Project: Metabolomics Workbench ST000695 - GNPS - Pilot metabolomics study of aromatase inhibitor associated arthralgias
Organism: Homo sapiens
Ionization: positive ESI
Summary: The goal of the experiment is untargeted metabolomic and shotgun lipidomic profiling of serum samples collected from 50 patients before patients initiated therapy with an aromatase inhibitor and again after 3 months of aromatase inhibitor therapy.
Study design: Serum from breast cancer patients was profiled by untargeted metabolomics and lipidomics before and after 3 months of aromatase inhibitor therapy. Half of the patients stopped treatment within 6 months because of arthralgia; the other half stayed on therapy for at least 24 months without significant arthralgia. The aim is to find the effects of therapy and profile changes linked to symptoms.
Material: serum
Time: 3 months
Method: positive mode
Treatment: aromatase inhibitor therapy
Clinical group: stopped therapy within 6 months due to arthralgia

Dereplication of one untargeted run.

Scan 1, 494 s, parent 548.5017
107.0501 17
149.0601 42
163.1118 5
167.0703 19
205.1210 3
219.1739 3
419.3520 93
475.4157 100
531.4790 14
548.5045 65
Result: Ion formula C35H66NO3+; adduct and structure open. Likely class: Fatty Acyls.
Annotated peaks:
- 548.5045 = C35H66NO3+ (precursor)
- 531.4790 = C35H63O3+ (NH3 lost)
- 475.4157 = C31H55O3+ (C4H11N lost)
- 419.3520 = C27H47O3+ (C8H19N lost)
- 167.0703 = C9H11O3+
- 163.1118 = C11H15O+
- 149.0601 = C9H9O2+
- 107.0501 = C7H7O+

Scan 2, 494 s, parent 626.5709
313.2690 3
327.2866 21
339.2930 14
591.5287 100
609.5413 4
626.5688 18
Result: [M+NH4]+ of DG 17:0_18:1, C38H72O5 (rule-based lipid annotation). Chain lengths come from the fragments; sn-positions and double-bond positions are open.
Annotated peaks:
- 626.5688 = C38H76NO5+ (precursor)
- 327.2866 = C20H39O3+

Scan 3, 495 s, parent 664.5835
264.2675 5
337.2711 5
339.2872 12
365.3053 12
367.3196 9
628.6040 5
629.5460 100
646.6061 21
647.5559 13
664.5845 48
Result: Tentative composition C41H78NO5+.
Annotated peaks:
- 664.5845 = C41H78NO5+ (precursor)
- 647.5559 = C41H75O5+ (NH3 lost)
- 629.5460 = C41H73O4+ (H2O + NH3 lost)
- 367.3196 = C23H43O3+
- 365.3053 = C23H41O3+
- 339.2872 = C21H39O3+
- 337.2711 = C21H37O3+
- 264.2675 = C18H34N+

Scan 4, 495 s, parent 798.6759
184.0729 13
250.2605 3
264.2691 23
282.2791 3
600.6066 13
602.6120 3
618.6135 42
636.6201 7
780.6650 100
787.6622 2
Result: C47H92NO8+; most likely C47H91NO8 as [M+H]+. No structure assigned. Likely class: Sphingolipids.
Annotated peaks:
- 780.6650 = C47H90NO7+ (H2O lost)
- 618.6135 = C41H80NO2+ (C6H12O6 lost)
- 600.6066 = C41H78NO+ (C6H14O7 lost)
- 264.2691 = C18H34N+

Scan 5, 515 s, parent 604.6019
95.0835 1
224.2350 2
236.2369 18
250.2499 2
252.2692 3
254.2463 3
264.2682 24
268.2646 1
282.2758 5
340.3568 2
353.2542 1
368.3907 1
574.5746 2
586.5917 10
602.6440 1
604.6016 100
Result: Ion formula C40H78NO2+; adduct and structure open.
Annotated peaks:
- 604.6016 = C40H78NO2+ (precursor)
- 586.5917 = C40H76NO+ (H2O lost)
- 368.3907 = C24H50NO+
- 340.3568 = C22H46NO+
- 264.2682 = C18H34N+
- 254.2463 = C16H32NO+
- 252.2692 = C17H34N+
- 236.2369 = C16H30N+

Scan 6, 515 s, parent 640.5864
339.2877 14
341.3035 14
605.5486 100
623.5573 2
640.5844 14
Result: C39H78NO5+; most likely C39H74O5 as [M+NH4]+. No structure assigned. Likely class: Glycerolipids.
Annotated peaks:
- 640.5844 = C39H78NO5+ (precursor)
- 605.5486 = C39H73O4+ (H2O + NH3 lost)
- 341.3035 = C21H41O3+
- 339.2877 = C21H39O3+

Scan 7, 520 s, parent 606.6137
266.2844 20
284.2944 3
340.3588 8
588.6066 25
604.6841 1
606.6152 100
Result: Ion formula C40H80NO2+; adduct and structure open. Likely class: Sphingolipids.
Annotated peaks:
- 606.6152 = C40H80NO2+ (precursor)
- 588.6066 = C40H78NO+ (H2O lost)
- 340.3588 = C22H46NO+
- 284.2944 = C18H38NO+
- 266.2844 = C18H36N+

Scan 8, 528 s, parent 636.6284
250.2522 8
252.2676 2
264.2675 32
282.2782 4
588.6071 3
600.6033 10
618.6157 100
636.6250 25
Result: Cer 18:1;O2/23:0, C41H81NO3, [M+H]+; ceramide by its class-specific fragments.
Annotated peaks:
- 636.6250 = C41H82NO3+ (precursor)
- 618.6157 = C41H80NO2+ (H2O lost)
- 600.6033 = C41H78NO+ (2 H2O lost)
- 282.2782 = C18H36NO+
- 264.2675 = C18H34N+
- 250.2522 = C17H32N+

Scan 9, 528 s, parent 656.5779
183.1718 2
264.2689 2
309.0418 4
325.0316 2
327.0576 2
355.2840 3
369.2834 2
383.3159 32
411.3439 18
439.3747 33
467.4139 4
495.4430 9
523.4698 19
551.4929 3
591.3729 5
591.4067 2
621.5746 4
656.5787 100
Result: [M+NH4]+ of TG 36:0, C39H74O6 (rule-based lipid annotation).
Annotated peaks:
- 656.5787 = C39H78NO6+ (precursor)
- 523.4698 = C33H63O4+ (C6H15NO2 lost)
- 495.4430 = C31H59O4+ (C8H19NO2 lost)
- 439.3747 = C27H51O4+
- 411.3439 = C25H47O4+
- 383.3159 = C23H43O4+
- 355.2840 = C21H39O4+
- 264.2689 = C18H34N+

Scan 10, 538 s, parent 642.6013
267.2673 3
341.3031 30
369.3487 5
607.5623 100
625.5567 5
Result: Fragments are those of a diacylglycerol. Mass fits DG 18:0_18:0, C39H76O5, as [M+NH4]+.
Annotated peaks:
- 607.5623 = C39H75O4+ (H2O + NH3 lost)
- 341.3031 = C21H41O3+

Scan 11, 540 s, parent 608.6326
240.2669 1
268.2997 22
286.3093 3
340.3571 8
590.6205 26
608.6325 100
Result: C40H82NO2+; most likely C40H81NO2 as [M+H]+. No structure assigned.
Possible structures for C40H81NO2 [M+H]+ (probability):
- N-[(2S,3R)-3-hydroxyoctadecan-2-yl]docosanamide, CCCCCCCCCCCCCCCCCCCCCC(=O)NC(C)C(O)CCCCCCCCCCCCCCC (30%)
- CCCCCCCCCCCCCCCCCCCCCC(=O)NC(CO)CCCCCCCCCCCCCCCC (in silico) (5%)
- something else (65%)
Annotated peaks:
- 608.6325 = C40H82NO2+ (precursor)
- 590.6205 = C40H80NO+ (H2O lost)
- 340.3571 = C22H46NO+
- 286.3093 = C18H40NO+
- 268.2997 = C18H38N+

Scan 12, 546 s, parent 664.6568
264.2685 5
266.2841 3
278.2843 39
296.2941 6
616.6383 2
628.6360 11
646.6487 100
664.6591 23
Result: C43H86NO3+; most likely C43H85NO3 as [M+H]+. No structure assigned.
Annotated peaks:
- 664.6591 = C43H86NO3+ (precursor)
- 646.6487 = C43H84NO2+ (H2O lost)
- 628.6360 = C43H82NO+ (2 H2O lost)
- 296.2941 = C19H38NO+
- 278.2843 = C19H36N+
- 264.2685 = C18H34N+

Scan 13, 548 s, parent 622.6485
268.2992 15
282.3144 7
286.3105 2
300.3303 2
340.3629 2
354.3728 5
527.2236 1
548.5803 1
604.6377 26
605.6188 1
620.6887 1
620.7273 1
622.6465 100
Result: C41H84NO2+; most likely C41H83NO2 as [M+H]+. No structure assigned.
Possible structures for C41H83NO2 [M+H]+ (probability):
- CCCCCCCCCCCCCCCCCCCCCCC(=O)NC(C)C(O)CCCCCCCCCCCCCCC (in silico) (11%)
- something else (89%)
Annotated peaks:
- 622.6465 = C41H84NO2+ (precursor)
- 605.6188 = C41H81O2+ (NH3 lost)
- 604.6377 = C41H82NO+ (H2O lost)
- 354.3728 = C23H48NO+
- 286.3105 = C18H40NO+
- 282.3144 = C19H40N+
- 268.2992 = C18H38N+

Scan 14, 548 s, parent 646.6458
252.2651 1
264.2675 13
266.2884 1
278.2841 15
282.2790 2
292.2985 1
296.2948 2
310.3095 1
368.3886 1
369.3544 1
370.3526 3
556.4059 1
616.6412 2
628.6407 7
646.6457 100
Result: Ion formula C43H84NO2+; adduct and structure open. Likely class: Sphingolipids.
Annotated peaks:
- 646.6457 = C43H84NO2+ (precursor)
- 628.6407 = C43H82NO+ (H2O lost)
- 616.6412 = C42H82NO+ (CH2O lost)
- 368.3886 = C24H50NO+
- 310.3095 = C20H40NO+
- 296.2948 = C19H38NO+
- 292.2985 = C20H38N+
- 282.2790 = C18H36NO+
- 278.2841 = C19H36N+
- 264.2675 = C18H34N+

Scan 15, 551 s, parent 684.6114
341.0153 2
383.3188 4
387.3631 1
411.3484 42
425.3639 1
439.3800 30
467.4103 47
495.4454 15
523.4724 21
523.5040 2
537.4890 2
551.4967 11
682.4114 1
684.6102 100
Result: Level 3: TG 38:0 | C41H78O6 | [M+NH4]+.
Annotated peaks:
- 684.6102 = C41H82NO6+ (precursor)
- 523.5040 = C34H67O3+ (C7H15NO3 lost)
- 523.4724 = C33H63O4+ (C8H19NO2 lost)
- 467.4103 = C29H55O4+
- 439.3800 = C27H51O4+
- 411.3484 = C25H47O4+

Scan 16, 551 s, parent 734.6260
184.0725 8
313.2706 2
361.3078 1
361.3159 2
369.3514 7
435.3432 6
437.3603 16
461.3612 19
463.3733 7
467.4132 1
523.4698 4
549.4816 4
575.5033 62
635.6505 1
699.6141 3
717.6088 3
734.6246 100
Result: Lipid: TG 42:3 (C45H80O6, [M+NH4]+).
Annotated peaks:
- 734.6246 = C45H84NO6+ (precursor)
- 575.5033 = C37H67O4+ (C8H17NO2 lost)
- 523.4698 = C33H63O4+
- 461.3612 = C29H49O4+
- 437.3603 = C27H49O4+
- 435.3432 = C27H47O4+
- 369.3514 = C27H45+

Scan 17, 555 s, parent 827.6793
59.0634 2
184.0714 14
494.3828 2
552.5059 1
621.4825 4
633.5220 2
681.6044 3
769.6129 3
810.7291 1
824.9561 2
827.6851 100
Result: Not annotated.

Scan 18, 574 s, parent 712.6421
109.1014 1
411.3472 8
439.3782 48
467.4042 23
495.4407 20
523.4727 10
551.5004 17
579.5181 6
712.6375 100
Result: Level 3: TG 40:0 | C43H82O6 | [M+NH4]+. Only the total of carbons and double bonds is known.
Annotated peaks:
- 712.6375 = C43H86NO6+ (precursor)
- 551.5004 = C35H67O4+ (C8H19NO2 lost)
- 523.4727 = C33H63O4+ (C10H23NO2 lost)
- 495.4407 = C31H59O4+
- 439.3782 = C27H51O4+
- 411.3472 = C25H47O4+

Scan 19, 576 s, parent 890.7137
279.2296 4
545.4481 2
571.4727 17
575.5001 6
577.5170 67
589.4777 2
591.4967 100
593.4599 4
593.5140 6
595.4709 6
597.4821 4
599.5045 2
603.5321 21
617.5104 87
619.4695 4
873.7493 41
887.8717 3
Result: Tentative composition C57H96NO6+.
Annotated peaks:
- 617.5104 = C39H69O5+
- 603.5321 = C39H71O4+
- 595.4709 = C39H63O4+
- 593.5140 = C37H69O5+
- 591.4967 = C37H67O5+
- 577.5170 = C37H69O4+
- 575.5001 = C37H67O4+
- 571.4727 = C37H63O4+

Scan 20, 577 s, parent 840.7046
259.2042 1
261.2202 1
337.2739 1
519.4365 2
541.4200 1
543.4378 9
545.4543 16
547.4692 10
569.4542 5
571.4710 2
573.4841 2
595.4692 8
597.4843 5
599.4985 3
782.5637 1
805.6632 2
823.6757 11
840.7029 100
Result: Level 3: TG 50:6 | C53H90O6 | [M+NH4]+. Sum composition; the individual chains are not resolved.
Annotated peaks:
- 840.7029 = C53H94NO6+ (precursor)
- 823.6757 = C53H91O6+ (NH3 lost)
- 599.4985 = C39H67O4+
- 597.4843 = C39H65O4+
- 595.4692 = C39H63O4+
- 573.4841 = C37H65O4+
- 571.4710 = C37H63O4+
- 569.4542 = C37H61O4+
- 547.4692 = C35H63O4+
- 545.4543 = C35H61O4+
- 543.4378 = C35H59O4+
- 519.4365 = C33H59O4+
- 337.2739 = C21H37O3+
- 261.2202 = C18H29O+
- 259.2042 = C18H27O+
